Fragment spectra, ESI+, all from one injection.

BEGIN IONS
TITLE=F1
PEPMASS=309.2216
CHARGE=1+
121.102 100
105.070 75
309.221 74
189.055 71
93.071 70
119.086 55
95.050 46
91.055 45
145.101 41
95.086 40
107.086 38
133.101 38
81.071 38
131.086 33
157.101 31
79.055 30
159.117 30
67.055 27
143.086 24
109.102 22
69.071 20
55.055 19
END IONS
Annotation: The ion is C22H29O+. Collision energy 27.5.
Annotated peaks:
- 55.055 C4H7+
- 67.055 C5H7+
- 69.071 C5H9+
- 79.055 C6H7+
- 81.071 C6H9+
- 91.055 C7H7+
- 93.071 C7H9+
- 95.050 C6H7O+
- 95.086 C7H11+
- 105.070 C8H9+
- 107.086 C8H11+
- 109.102 C8H13+
- 119.086 C9H11+
- 121.102 C9H13+
- 131.086 C10H11+
- 133.101 C10H13+
- 143.086 C11H11+
- 145.101 C11H13+
- 157.101 C12H13+
- 159.117 C12H15+
- 309.221 precursor
Possible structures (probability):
- CC(C=CC=C(C)C=CC1C(C)=CC(O)CC1(C)C)=CC=CC=O as [M+H-H2O]+ (0.19)
- CC(C=CC=C(C)C=CC=CC1=C(C)C=CCC1(C)C)=CC=O as [M+H]+ (0.11)
- 2,6,11,15-tetramethyloctadeca-2,4,6,8,10,12,14,16-octaenal, CC=CC(C)=CC=CC(C)=CC=CC=C(C)C=CC=C(C)C=O as [M+H]+ (0.04)
- other (0.66)

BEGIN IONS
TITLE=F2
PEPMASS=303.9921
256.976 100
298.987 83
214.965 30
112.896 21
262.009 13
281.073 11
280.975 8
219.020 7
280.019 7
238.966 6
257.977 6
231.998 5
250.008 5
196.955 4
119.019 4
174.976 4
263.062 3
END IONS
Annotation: Unassigned. Collision energy 27.5.

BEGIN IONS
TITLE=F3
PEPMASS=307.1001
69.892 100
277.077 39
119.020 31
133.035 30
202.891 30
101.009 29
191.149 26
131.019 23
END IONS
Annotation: No annotation. Collision energy 27.5.

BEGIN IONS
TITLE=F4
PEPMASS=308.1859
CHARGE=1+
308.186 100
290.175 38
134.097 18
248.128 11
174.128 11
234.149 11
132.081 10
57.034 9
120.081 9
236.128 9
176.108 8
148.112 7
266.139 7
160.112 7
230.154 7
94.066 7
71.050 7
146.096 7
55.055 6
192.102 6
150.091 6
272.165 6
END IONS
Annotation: C17H26NO4+; most likely C17H25NO4 as [M+H]+. No structure assigned. Collision energy 27.5.
Annotated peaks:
- 55.055 C4H7+
- 57.034 C3H5O+
- 71.050 C4H7O+
- 94.066 C6H8N+
- 120.081 C8H10N+
- 132.081 C9H10N+
- 134.097 C9H12N+
- 146.096 C10H12N+
- 148.112 C10H14N+
- 150.091 C9H12NO+
- 160.112 C11H14N+
- 174.128 C12H16N+
- 176.108 C11H14NO+
- 192.102 C11H14NO2+
- 230.154 C15H20NO+
- 234.149 C14H20NO2+
- 236.128 C13H18NO3+
- 248.128 C14H18NO3+
- 266.139 C14H20NO4+
- 272.165 C17H22NO2+
- 290.175 C17H24NO3+
- 308.186 precursor
Possible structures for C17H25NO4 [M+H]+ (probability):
- CCC1C2OC(=O)C(C)C2C23CCN4CCCCC1(O2)C43O (0.21)
- CC(C)C1C2C(=O)OC1C13OCCN1CC1CCC2(O)C13C (0.09)
- CC1OC2C(C)C(=O)OC2C1C1CCCCN2C(=O)CCC12 (0.06)
- CC(C)C1(O)C2C(=O)OC1C13OCCN1CC1CCC2C13C (0.05)
- CCC1C2C(CCCN3C(=O)CCC23)OC12CC(C)C(=O)O2 (0.04)
- other (0.55)

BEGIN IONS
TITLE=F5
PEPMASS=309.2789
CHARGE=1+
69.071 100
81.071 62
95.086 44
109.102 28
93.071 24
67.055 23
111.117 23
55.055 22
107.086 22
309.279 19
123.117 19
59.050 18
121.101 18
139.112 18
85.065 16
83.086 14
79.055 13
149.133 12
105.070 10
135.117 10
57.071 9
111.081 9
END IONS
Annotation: The ion is C20H37O2+. Class: Fatty Acyls. Collision energy 27.5.
Annotated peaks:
- 55.055 C4H7+
- 57.071 C4H9+
- 59.050 C3H7O+
- 67.055 C5H7+
- 69.071 C5H9+
- 79.055 C6H7+
- 81.071 C6H9+
- 83.086 C6H11+
- 85.065 C5H9O+
- 93.071 C7H9+
- 95.086 C7H11+
- 105.070 C8H9+
- 107.086 C8H11+
- 109.102 C8H13+
- 111.081 C7H11O+
- 111.117 C8H15+
- 121.101 C9H13+
- 123.117 C9H15+
- 135.117 C10H15+
- 139.112 C9H15O+
- 149.133 C11H17+
- 309.279 precursor

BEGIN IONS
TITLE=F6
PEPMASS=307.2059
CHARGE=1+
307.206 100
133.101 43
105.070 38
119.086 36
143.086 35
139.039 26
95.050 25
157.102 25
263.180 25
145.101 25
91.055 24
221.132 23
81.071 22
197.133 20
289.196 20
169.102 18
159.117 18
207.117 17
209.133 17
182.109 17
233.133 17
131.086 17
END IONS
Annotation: Best ion formula, uncertain: C22H27O+. Collision energy 27.5.
Annotated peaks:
- 81.071 C6H9+
- 91.055 C7H7+
- 95.050 C6H7O+
- 105.070 C8H9+
- 119.086 C9H11+
- 131.086 C10H11+
- 133.101 C10H13+
- 143.086 C11H11+
- 145.101 C11H13+
- 157.102 C12H13+
- 159.117 C12H15+
- 169.102 C13H13+
- 182.109 C14H14+•
- 197.133 C15H17+
- 207.117 C16H15+
- 209.133 C16H17+
- 221.132 C17H17+
- 233.133 C18H17+
- 263.180 C20H23+
- 289.196 C22H25+
- 307.206 precursor

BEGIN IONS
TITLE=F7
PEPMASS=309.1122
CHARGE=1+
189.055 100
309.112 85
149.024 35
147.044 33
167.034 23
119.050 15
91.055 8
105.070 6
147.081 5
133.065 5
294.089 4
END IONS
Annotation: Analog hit: Isobavachromene | CC1(C)C=Cc2c(ccc(C(=O)C=Cc3ccc(O)cc3)c2O)O1 | [M+H]+ | delta -14.0157 | -CH2. Likely C19H16O4, observed as [M+H]+. The formula is firmer than the structure. Collision energy 27.5.
Annotated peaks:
- 91.055 C7H7+
- 105.070 C8H9+
- 119.050 C8H7O+
- 133.065 C9H9O+
- 147.044 C9H7O2+
- 147.081 C10H11O+
- 149.024 C8H5O3+
- 167.034 C8H7O4+
- 189.055 C11H9O3+
- 309.112 precursor

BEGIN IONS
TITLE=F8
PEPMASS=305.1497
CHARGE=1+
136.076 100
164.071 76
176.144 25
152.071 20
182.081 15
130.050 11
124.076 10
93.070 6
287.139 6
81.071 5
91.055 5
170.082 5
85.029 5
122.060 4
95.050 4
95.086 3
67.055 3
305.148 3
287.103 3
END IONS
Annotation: The ion is C16H21N2O4+. Class: Pyridines and derivatives. Collision energy 27.5.
Annotated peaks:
- 81.071 C6H9+
- 85.029 C4H5O2+
- 91.055 C7H7+
- 93.070 C7H9+
- 122.060 C7H8NO+
- 124.076 C7H10NO+
- 130.050 C5H8NO3+
- 136.076 C8H10NO+
- 152.071 C8H10NO2+
- 164.071 C9H10NO2+
- 170.082 C8H12NO3+
- 176.144 C12H18N+
- 182.081 C9H12NO3+
- 287.139 C16H19N2O3+
- 305.148 precursor

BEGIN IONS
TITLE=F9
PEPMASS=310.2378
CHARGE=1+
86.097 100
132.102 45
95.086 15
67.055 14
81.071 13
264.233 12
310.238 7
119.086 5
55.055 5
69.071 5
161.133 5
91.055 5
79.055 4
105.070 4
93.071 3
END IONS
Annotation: The ion is C18H32NO3+. Class: Carboxylic acids and derivatives. Collision energy 27.5.
Annotated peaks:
- 55.055 C4H7+
- 67.055 C5H7+
- 69.071 C5H9+
- 79.055 C6H7+
- 81.071 C6H9+
- 86.097 C5H12N+
- 91.055 C7H7+
- 95.086 C7H11+
- 119.086 C9H11+
- 132.102 C6H14NO2+
- 161.133 C12H17+
- 264.233 C17H30NO+
- 310.238 precursor

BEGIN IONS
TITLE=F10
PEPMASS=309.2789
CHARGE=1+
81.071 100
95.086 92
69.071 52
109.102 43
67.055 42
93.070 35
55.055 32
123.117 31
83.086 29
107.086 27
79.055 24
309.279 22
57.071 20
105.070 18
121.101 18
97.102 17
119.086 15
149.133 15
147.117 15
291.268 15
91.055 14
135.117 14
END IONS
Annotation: The ion is C20H37O2+. Class: Fatty Acyls. Collision energy 27.5.
Annotated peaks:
- 55.055 C4H7+
- 57.071 C4H9+
- 67.055 C5H7+
- 69.071 C5H9+
- 79.055 C6H7+
- 81.071 C6H9+
- 83.086 C6H11+
- 91.055 C7H7+
- 93.070 C7H9+
- 95.086 C7H11+
- 97.102 C7H13+
- 105.070 C8H9+
- 107.086 C8H11+
- 109.102 C8H13+
- 119.086 C9H11+
- 121.101 C9H13+
- 123.117 C9H15+
- 135.117 C10H15+
- 147.117 C11H15+
- 149.133 C11H17+
- 291.268 C20H35O+
- 309.279 precursor

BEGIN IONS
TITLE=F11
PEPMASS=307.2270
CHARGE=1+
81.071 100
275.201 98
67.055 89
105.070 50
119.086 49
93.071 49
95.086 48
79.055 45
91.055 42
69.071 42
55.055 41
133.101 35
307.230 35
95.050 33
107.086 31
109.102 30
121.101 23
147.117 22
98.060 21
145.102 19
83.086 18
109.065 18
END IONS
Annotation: The ion is C19H31O3+. Collision energy 27.5.
Annotated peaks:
- 55.055 C4H7+
- 67.055 C5H7+
- 69.071 C5H9+
- 79.055 C6H7+
- 81.071 C6H9+
- 83.086 C6H11+
- 91.055 C7H7+
- 93.071 C7H9+
- 95.050 C6H7O+
- 95.086 C7H11+
- 105.070 C8H9+
- 107.086 C8H11+
- 109.065 C7H9O+
- 109.102 C8H13+
- 119.086 C9H11+
- 121.101 C9H13+
- 133.101 C10H13+
- 145.102 C11H13+
- 147.117 C11H15+
- 275.201 C18H27O2+
- 307.230 precursor
Possible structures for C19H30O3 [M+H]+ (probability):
- CCC=CCC1C(=O)C=CC1CCCCCCCC(=O)OC (0.10)
- other (0.90)

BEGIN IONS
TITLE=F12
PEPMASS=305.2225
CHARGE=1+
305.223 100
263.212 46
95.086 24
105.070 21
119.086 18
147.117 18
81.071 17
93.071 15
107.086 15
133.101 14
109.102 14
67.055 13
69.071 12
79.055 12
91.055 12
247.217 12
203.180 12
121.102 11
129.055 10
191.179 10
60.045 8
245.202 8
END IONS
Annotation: Best ion formula, uncertain: C18H29N2O2+. Collision energy 27.5.
Annotated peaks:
- 60.045 C2H6NO+
- 67.055 C5H7+
- 69.071 C5H9+
- 79.055 C6H7+
- 81.071 C6H9+
- 91.055 C7H7+
- 93.071 C7H9+
- 95.086 C7H11+
- 105.070 C8H9+
- 107.086 C8H11+
- 109.102 C8H13+
- 119.086 C9H11+
- 121.102 C9H13+
- 133.101 C10H13+
- 147.117 C11H15+
- 191.179 C14H23+
- 203.180 C15H23+
- 245.202 C16H25N2+
- 247.217 C16H27N2+
- 263.212 C16H27N2O+
- 305.223 precursor

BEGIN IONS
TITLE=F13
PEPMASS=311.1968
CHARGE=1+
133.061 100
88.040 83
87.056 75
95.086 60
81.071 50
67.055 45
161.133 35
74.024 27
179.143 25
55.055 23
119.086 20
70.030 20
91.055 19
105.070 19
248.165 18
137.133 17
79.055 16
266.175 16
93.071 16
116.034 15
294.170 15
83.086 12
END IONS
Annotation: The ion is C16H27N2O4+. Class: Carboxylic acids and derivatives. Collision energy 27.5.
Annotated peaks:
- 55.055 C4H7+
- 67.055 C5H7+
- 70.030 C3H4NO+
- 74.024 C2H4NO2+
- 79.055 C6H7+
- 81.071 C6H9+
- 83.086 C6H11+
- 87.056 C3H7N2O+
- 88.040 C3H6NO2+
- 91.055 C7H7+
- 93.071 C7H9+
- 95.086 C7H11+
- 105.070 C8H9+
- 116.034 C4H6NO3+
- 119.086 C9H11+
- 133.061 C4H9N2O3+
- 137.133 C10H17+
- 161.133 C12H17+
- 179.143 C12H19O+
- 248.165 C15H22NO2+
- 266.175 C15H24NO3+
- 294.170 C16H24NO4+

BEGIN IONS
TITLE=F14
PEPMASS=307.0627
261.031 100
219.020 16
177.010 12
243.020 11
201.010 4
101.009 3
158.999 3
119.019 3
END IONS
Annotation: Unassigned. Collision energy 27.5.

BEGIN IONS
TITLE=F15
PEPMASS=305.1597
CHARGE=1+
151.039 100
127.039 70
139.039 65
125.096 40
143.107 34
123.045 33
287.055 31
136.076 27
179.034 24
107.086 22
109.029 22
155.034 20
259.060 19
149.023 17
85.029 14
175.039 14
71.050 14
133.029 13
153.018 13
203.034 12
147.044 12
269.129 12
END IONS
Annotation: The ion is C14H25O7+. Collision energy 27.5.
Annotated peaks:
- 71.050 C4H7O+
- 85.029 C4H5O2+
- 107.086 C8H11+
- 109.029 C6H5O2+
- 123.045 C7H7O2+
- 125.096 C8H13O+
- 127.039 C6H7O3+
- 133.029 C8H5O2+
- 139.039 C7H7O3+
- 143.107 C8H15O2+
- 147.044 C9H7O2+
- 149.023 C8H5O3+
- 151.039 C8H7O3+
- 153.018 C7H5O4+
- 155.034 C7H7O4+

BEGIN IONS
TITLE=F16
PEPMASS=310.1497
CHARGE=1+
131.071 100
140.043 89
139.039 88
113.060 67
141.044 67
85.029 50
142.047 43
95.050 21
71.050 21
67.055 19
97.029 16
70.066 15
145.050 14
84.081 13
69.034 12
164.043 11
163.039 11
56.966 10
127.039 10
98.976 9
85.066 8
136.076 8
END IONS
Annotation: C12H24NO8+; most likely C12H20O8 as [M+NH4]+. No structure assigned. Collision energy 27.5.
Annotated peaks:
- 67.055 C5H7+
- 69.034 C4H5O+
- 71.050 C4H7O+
- 85.029 C4H5O2+
- 85.066 C5H9O+
- 95.050 C6H7O+
- 97.029 C5H5O2+
- 113.060 C6H9O2+
- 127.039 C6H7O3+
- 131.071 C6H11O3+
- 139.039 C7H7O3+
- 145.050 C6H9O4+
- 163.039 C9H7O3+

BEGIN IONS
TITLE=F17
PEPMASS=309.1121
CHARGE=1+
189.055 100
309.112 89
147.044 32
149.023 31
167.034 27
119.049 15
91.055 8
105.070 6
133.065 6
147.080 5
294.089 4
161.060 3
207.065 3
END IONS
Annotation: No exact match. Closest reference: Isobavachromene, CC1(C)C=Cc2c(ccc(C(=O)C=Cc3ccc(O)cc3)c2O)O1 ([M+H]+ 323.1278), shifted by -14.0157 (-CH2). Likely C19H16O4, observed as [M+H]+. The link is tentative. Collision energy 27.5.
Annotated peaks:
- 91.055 C7H7+
- 105.070 C8H9+
- 119.049 C8H7O+
- 133.065 C9H9O+
- 147.044 C9H7O2+
- 147.080 C10H11O+
- 149.023 C8H5O3+
- 161.060 C10H9O2+
- 167.034 C8H7O4+
- 189.055 C11H9O3+
- 309.112 precursor

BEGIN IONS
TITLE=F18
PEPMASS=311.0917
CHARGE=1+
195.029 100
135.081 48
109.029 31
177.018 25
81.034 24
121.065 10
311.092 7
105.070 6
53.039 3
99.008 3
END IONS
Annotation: The ion is C18H15O5+. Collision energy 27.5.
Annotated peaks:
- 81.034 C5H5O+
- 105.070 C8H9+
- 109.029 C6H5O2+
- 121.065 C8H9O+
- 177.018 C9H5O4+
- 195.029 C9H7O5+
- 311.092 precursor
Possible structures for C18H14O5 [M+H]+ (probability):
- COc1ccc(C=CC(=O)c2c(O)cc3occc3c2O)cc1 (in silico) (0.18)
- COc1ccc(C2CC(=O)c3c(cc4occc4c3O)O2)cc1 (in silico) (0.05)
- other (0.77)

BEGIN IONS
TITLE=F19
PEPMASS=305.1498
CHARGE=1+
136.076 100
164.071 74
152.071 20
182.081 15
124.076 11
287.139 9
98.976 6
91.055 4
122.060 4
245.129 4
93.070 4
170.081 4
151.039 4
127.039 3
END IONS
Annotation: The ion is C16H21N2O4+. Class: Pyridines and derivatives. Collision energy 27.5.
Annotated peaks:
- 91.055 C7H7+
- 122.060 C7H8NO+
- 124.076 C7H10NO+
- 136.076 C8H10NO+
- 152.071 C8H10NO2+
- 164.071 C9H10NO2+
- 182.081 C9H12NO3+
- 287.139 C16H19N2O3+

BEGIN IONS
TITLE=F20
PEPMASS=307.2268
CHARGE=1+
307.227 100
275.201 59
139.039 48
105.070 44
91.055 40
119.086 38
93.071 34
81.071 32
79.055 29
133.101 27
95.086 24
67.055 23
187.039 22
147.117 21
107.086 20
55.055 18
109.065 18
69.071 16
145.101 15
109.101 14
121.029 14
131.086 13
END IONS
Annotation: The ion is C19H31O3+. Collision energy 27.5.
Annotated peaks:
- 55.055 C4H7+
- 67.055 C5H7+
- 69.071 C5H9+
- 79.055 C6H7+
- 81.071 C6H9+
- 91.055 C7H7+
- 93.071 C7H9+
- 95.086 C7H11+
- 105.070 C8H9+
- 107.086 C8H11+
- 109.065 C7H9O+
- 109.101 C8H13+
- 119.086 C9H11+
- 121.029 C7H5O2+
- 131.086 C10H11+
- 133.101 C10H13+
- 139.039 C7H7O3+
- 145.101 C11H13+
- 147.117 C11H15+
- 275.201 C18H27O2+
- 307.227 precursor
Possible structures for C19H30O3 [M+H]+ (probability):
- CCC=CCC1C(=O)C=CC1CCCCCCCC(=O)OC (0.10)
- other (0.90)

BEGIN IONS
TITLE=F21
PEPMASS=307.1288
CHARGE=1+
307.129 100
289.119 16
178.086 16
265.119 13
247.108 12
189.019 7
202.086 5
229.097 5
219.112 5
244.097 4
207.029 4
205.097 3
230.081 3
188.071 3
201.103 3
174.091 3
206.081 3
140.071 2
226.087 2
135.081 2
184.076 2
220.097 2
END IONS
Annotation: The ion is C15H19N2O5+. Collision energy 27.5.
Annotated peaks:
- 135.081 C9H11O+
- 140.071 C7H10NO2+
- 174.091 C11H12NO+
- 178.086 C10H12NO2+
- 184.076 C12H10NO+
- 188.071 C11H10NO2+
- 201.103 C12H13N2O+
- 202.086 C12H12NO2+
- 205.097 C11H13N2O2+
- 206.081 C11H12NO3+
- 207.029 C10H7O5+
- 219.112 C12H15N2O2+
- 220.097 C12H14NO3+
- 226.087 C14H12NO2+
- 229.097 C13H13N2O2+
- 230.081 C13H12NO3+
- 244.097 C14H14NO3+
- 247.108 C13H15N2O3+
- 265.119 C13H17N2O4+
- 289.119 C15H17N2O4+
- 307.129 precursor

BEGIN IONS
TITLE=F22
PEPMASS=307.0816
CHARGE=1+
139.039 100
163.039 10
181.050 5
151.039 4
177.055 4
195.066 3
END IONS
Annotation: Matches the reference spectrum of Epigallocatechin. Formula C15H14O7, ion [M+H]+, structure Oc1cc(O)c2c(c1)OC(c1cc(O)c(O)c(O)c1)C(O)C2. (Phenylpropanoids and polyketides / Flavonoids). Collision energy 27.5.
Annotated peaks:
- 139.039 C7H7O3+
- 151.039 C8H7O3+
- 163.039 C9H7O3+
- 177.055 C10H9O3+
- 181.050 C9H9O4+
- 195.066 C10H11O4+

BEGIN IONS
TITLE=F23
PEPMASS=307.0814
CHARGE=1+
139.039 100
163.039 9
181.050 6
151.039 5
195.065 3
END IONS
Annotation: Neutral formula C15H14O7 ([M+H]+); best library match Epigallocatechin, SMILES Oc1cc(O)c2c(c1)OC(c1cc(O)c(O)c(O)c1)C(O)C2. (Flavonoids). Collision energy 27.5.
Annotated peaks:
- 139.039 C7H7O3+
- 151.039 C8H7O3+
- 163.039 C9H7O3+
- 181.050 C9H9O4+
- 195.065 C10H11O4+

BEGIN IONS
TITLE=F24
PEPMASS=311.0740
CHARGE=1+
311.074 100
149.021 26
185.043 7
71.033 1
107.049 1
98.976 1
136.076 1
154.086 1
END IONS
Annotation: C12H16NaO8+; most likely C12H16O8 as [M+Na]+. No structure assigned. Class: Organooxygen compounds. Collision energy 27.5.
Annotated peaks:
- 107.049 C7H7O+
- 149.021 C6H6NaO3+
- 185.043 C6H10NaO5+
- 311.074 precursor
Possible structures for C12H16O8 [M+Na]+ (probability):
- Cc1occc(=O)c1OC1OC(CO)C(O)C(O)C1O (0.11)
- other (0.89)

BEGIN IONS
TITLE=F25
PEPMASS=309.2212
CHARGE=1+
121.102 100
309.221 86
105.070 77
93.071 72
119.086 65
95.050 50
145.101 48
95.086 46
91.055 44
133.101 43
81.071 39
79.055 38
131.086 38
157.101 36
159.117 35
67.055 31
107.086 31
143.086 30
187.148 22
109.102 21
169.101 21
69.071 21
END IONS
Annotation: The ion is C22H29O+. Collision energy 27.5.
Annotated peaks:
- 67.055 C5H7+
- 69.071 C5H9+
- 79.055 C6H7+
- 81.071 C6H9+
- 91.055 C7H7+
- 93.071 C7H9+
- 95.050 C6H7O+
- 95.086 C7H11+
- 105.070 C8H9+
- 107.086 C8H11+
- 109.102 C8H13+
- 119.086 C9H11+
- 121.102 C9H13+
- 131.086 C10H11+
- 133.101 C10H13+
- 143.086 C11H11+
- 145.101 C11H13+
- 157.101 C12H13+
- 159.117 C12H15+
- 169.101 C13H13+
- 187.148 C14H19+
- 309.221 precursor
Possible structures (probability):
- CC(C=CC=C(C)C=CC1C(C)=CC(O)CC1(C)C)=CC=CC=O as [M+H-H2O]+ (0.19)
- CC(C=CC=C(C)C=CC=CC1=C(C)C=CCC1(C)C)=CC=O as [M+H]+ (0.11)
- 2,6,11,15-tetramethyloctadeca-2,4,6,8,10,12,14,16-octaenal, CC=CC(C)=CC=CC(C)=CC=CC=C(C)C=CC=C(C)C=O as [M+H]+ (0.04)
- other (0.66)

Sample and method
Source given for the study: Rhynchosia volubilis
Acquired on: Q Exactive
Data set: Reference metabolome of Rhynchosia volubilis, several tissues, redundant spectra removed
